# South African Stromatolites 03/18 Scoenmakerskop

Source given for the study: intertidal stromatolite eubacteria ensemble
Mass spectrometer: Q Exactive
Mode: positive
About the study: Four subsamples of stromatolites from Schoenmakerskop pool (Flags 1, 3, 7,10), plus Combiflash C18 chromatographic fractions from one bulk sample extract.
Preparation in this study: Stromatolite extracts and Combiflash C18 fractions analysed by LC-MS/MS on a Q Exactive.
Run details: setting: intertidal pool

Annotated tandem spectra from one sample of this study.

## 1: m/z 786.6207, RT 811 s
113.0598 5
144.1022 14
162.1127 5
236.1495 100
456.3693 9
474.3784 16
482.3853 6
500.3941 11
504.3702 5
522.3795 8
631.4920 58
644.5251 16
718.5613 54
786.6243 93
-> Lipid: DGTS 38:5 (C48H83NO7, [M+H]+). Only the total of carbons and double bonds is known.
Peak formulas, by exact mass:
- 113.0598: C6H9O2+
- 144.1022: C7H14NO2+
- 162.1127: C7H16NO3+
- 236.1495: C10H22NO5+
- 456.3693: C26H50NO5+
- 474.3784: C26H52NO6+
- 482.3853: C28H52NO5+
- 500.3941: C28H54NO6+
- 504.3702: C30H50NO5+
- 522.3795: C30H52NO6+
- 631.4920: C39H67O6+
- 644.5251: C40H70NO5+
- 718.5613: C43H76NO7+
- 786.6243: C48H84NO7+ precursor

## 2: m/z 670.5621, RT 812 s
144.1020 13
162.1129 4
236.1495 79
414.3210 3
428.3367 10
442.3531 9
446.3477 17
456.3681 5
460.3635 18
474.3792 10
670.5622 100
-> Lipid: DGTS 29:0 (C39H75NO7, [M+H]+). Sum composition; the individual chains are not resolved.
Peak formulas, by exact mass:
- 144.1020: C7H14NO2+
- 162.1129: C7H16NO3+
- 236.1495: C10H22NO5+
- 414.3210: C23H44NO5+
- 428.3367: C24H46NO5+
- 442.3531: C25H48NO5+
- 446.3477: C24H48NO6+
- 456.3681: C26H50NO5+
- 460.3635: C25H50NO6+
- 474.3792: C26H52NO6+
- 670.5622: C39H76NO7+ precursor

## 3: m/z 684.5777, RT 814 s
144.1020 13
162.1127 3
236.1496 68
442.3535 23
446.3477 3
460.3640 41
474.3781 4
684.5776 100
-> DGTS or DGTA betaine lipid; DGTS 30:0; C40H77NO7; [M+H]+. Only the total of carbons and double bonds is known.
Peak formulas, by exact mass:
- 144.1020: C7H14NO2+
- 162.1127: C7H16NO3+
- 236.1496: C10H22NO5+
- 442.3535: C25H48NO5+
- 446.3477: C24H48NO6+
- 460.3640: C25H50NO6+
- 474.3781: C26H52NO6+
- 684.5776: C40H78NO7+ precursor

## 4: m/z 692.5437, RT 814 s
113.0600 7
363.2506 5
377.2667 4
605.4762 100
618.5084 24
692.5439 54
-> Best ion formula, uncertain: C39H75NNaO7+.
Peak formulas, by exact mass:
- 113.0600: C6H9O2+
- 363.2506: C20H36NaO4+
- 377.2667: C21H38NaO4+
- 692.5439: C39H75NNaO7+ precursor

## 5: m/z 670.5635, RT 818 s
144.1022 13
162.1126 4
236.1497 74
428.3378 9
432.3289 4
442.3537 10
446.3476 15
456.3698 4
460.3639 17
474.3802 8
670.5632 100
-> DGTS or DGTA betaine lipid; DGTS 29:0; C39H75NO7; [M+H]+. Only the total of carbons and double bonds is known.
Peak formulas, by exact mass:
- 144.1022: C7H14NO2+
- 162.1126: C7H16NO3+
- 236.1497: C10H22NO5+
- 428.3378: C24H46NO5+
- 442.3537: C25H48NO5+
- 446.3476: C24H48NO6+
- 456.3698: C26H50NO5+
- 460.3639: C25H50NO6+
- 474.3802: C26H52NO6+
- 670.5632: C39H76NO7+ precursor

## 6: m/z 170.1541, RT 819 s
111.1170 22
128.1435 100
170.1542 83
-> Ion C10H20NO+, likely [M+H]+ of C10H19NO; structure open. Estimated probability 0.92.
Peak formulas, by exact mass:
- 111.1170: C8H15+
- 128.1435: C8H18N+
- 170.1542: C10H20NO+ precursor

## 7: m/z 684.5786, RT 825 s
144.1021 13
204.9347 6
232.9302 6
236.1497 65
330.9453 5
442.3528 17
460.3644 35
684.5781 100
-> Lipid: DGTS 30:0 (C40H77NO7, [M+H]+).
Peak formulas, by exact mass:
- 144.1021: C7H14NO2+
- 236.1497: C10H22NO5+
- 442.3528: C25H48NO5+
- 460.3644: C25H50NO6+
- 684.5781: C40H78NO7+ precursor
